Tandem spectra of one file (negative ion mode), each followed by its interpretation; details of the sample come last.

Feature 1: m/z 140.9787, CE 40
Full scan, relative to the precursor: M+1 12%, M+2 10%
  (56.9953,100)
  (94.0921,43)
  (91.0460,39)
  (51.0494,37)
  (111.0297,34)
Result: Not annotated. RT 16.3 min.

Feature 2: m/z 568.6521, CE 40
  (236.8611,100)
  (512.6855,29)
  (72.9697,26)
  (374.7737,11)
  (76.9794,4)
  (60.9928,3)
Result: Not annotated. RT 16.3 min.

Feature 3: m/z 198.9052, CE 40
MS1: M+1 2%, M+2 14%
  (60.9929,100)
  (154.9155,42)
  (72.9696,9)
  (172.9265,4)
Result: Unassigned. RT 16.3 min.

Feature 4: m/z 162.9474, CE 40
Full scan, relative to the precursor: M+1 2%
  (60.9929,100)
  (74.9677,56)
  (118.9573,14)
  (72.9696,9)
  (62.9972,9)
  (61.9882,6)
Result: No confident match or formula. RT 16.3 min.

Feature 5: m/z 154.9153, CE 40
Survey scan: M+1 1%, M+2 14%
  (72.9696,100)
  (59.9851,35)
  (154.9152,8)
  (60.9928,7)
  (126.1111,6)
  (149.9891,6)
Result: Unassigned. RT 16.3 min.

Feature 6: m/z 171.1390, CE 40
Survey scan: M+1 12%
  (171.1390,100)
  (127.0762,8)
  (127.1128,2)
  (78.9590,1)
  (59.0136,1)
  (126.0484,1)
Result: Likely formula C10H20O2 ([M-H]-, ion C10H19O2-). (p = 0.91). RT 16.3 min.
Chance of each structure for C10H20O2 [M-H]-: 2,5,5-trimethyl-2-propyl-1,3-dioxane, CCCC1(C)OCC(C)(C)CO1, p=0.08; 2,2,3,5-tetramethylhexanoic acid, CC(C)CC(C)C(C)(C)C(=O)O, p=0.04; 5-methyl-2-propan-2-ylhexanoic acid, CC(C)CCC(C(=O)O)C(C)C, p=0.03; none of these, p=0.85
Peaks: 59.0136 C2H3O2- loss of C8H16; 127.0762 C7H11O2- loss of C3H8; 127.1128 C8H15O- loss of C2H4O; 171.1390 C10H19O2- precursor

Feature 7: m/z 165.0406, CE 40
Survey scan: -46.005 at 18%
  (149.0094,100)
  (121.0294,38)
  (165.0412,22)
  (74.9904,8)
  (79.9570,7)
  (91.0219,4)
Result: Not annotated. RT 16.4 min.

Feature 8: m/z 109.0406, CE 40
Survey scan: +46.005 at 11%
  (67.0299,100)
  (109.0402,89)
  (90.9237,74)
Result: Likely formula C5H6N2O ([M-H]-, ion C5H5N2O-). (p = 0.99). RT 16.4 min.
Chance of each structure for C5H6N2O [M-H]-: 1-Acetylimidazole, CC(=O)n1ccnc1, p=0.30; 1-acetylaziridine-2-carbonitrile, CC(=O)N1CC1C#N, p=0.10; N-[(Z)-2-cyanoethenyl]acetamide, CC(=O)NC=CC#N, p=0.07; N-(1-cyanoethenyl)acetamide, C=C(C#N)NC(C)=O, p=0.04; none of these, p=0.49
Peaks: 67.0299 C3H3N2- loss of C2H2O; 109.0402 C5H5N2O- precursor

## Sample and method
Mass spectrometer: Thermo Q Exactive HF-X Orbitrap
Run type: pooled QC
Method: data-dependent MS/MS, negative mode
Run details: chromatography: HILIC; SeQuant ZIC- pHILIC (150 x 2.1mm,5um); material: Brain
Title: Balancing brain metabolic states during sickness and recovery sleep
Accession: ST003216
